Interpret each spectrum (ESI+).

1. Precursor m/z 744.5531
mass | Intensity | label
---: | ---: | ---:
81.069 | 2 | 
95.086 | 5 | C7H11+
184.073 | 100 | 
603.534 | 12 | C39H71O4+
744.557 | 12 | C41H79NO8P+ precursor
Result: Ion formula C41H79NO8P+; adduct and structure open. Likely class: Glycerophospholipids. Estimated probability 0.99. Elutes at 1002 s.

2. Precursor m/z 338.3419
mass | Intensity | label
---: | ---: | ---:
69.069 | 6 | C5H9+
71.085 | 2 | C5H11+
79.054 | 2 | C6H7+
81.070 | 6 | C6H9+
83.085 | 13 | C6H11+
86.060 | 3 | C4H8NO+
93.070 | 5 | C7H9+
95.085 | 7 | C7H11+
97.101 | 11 | C7H13+
100.075 | 6 | C5H10NO+
107.085 | 4 | C8H11+
109.101 | 4 | C8H13+
111.080 | 4 | C7H11O+
114.091 | 5 | C6H12NO+
121.101 | 5 | C9H13+
125.096 | 2 | C8H13O+
128.107 | 3 | C7H14NO+
135.117 | 4 | C10H15+
149.132 | 3 | C11H17+
303.304 | 7 | C22H39+ loss of H2O + NH3
321.315 | 19 | C22H41O+ loss of NH3
338.341 | 100 | C22H44NO+ precursor
Result: Ion formula C22H44NO+; adduct and structure open. Likely class: Fatty Acyls. Estimated probability 1.00. Elutes at 1064 s.

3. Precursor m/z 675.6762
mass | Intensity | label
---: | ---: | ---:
81.070 | 2 | 
83.086 | 5 | C6H11+
95.086 | 3 | 
97.101 | 6 | C7H13+
100.076 | 2 | 
109.101 | 3 | 
111.117 | 4 | 
114.092 | 3 | 
121.101 | 3 | 
123.117 | 2 | 
125.097 | 2 | 
128.107 | 2 | 
135.117 | 3 | 
142.123 | 2 | 
149.133 | 3 | 
156.139 | 1 | 
163.148 | 2 | 
184.074 | 14 | 
303.305 | 4 | C22H39+
321.316 | 6 | C22H41O+
338.342 | 100 | C22H44NO+
339.345 | 22 | 
Result: Ion formula C44H87N2O2+; adduct and structure open. Estimated probability 0.99. Elutes at 1067 s.

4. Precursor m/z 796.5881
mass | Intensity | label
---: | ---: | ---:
86.096 | 3 | 
125.000 | 3 | 
149.023 | 12 | C8H5O3+
184.073 | 100 | 
796.588 | 11 | C45H83NO8P+ precursor
Result: Best ion formula, uncertain: C45H83NO8P+. Elutes at 1082 s.

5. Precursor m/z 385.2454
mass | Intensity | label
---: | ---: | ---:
77.017 | 3 | 
102.012 | 86 | 
118.973 | 17 | C2H3N2S2+
160.995 | 96 | 
273.121 | 35 | C11H21N4S2+
385.245 | 100 | C19H37N4S2+ precursor
Result: Ion C19H37N4S2+, likely [M+H]+ of C19H36N4S2; structure open. Estimated probability 0.96. Elutes at 1088 s.
Structure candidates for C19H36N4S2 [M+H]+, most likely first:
0.27 4,6-bis(octylsulfanyl)-1,3,5-triazin-2-amine, CCCCCCCCSc1nc(N)nc(SCCCCCCCC)n1
0.15 6-(dioctylamino)-1H-1,3,5-triazine-2,4-dithione, CCCCCCCCN(CCCCCCCC)c1nc(=S)[nH]c(=S)[nH]1
0.58 something else

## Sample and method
Listed for the study as a whole: Burkholderia thailandensis E264, Murine Macrophage RAW264.7, Murine Airway Epithelial LA-4
Instrument: impact II
Preparation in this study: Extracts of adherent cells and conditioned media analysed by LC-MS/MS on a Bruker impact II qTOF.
Dose: MOI 200
Treatment: exposed to B. thailandensis
Data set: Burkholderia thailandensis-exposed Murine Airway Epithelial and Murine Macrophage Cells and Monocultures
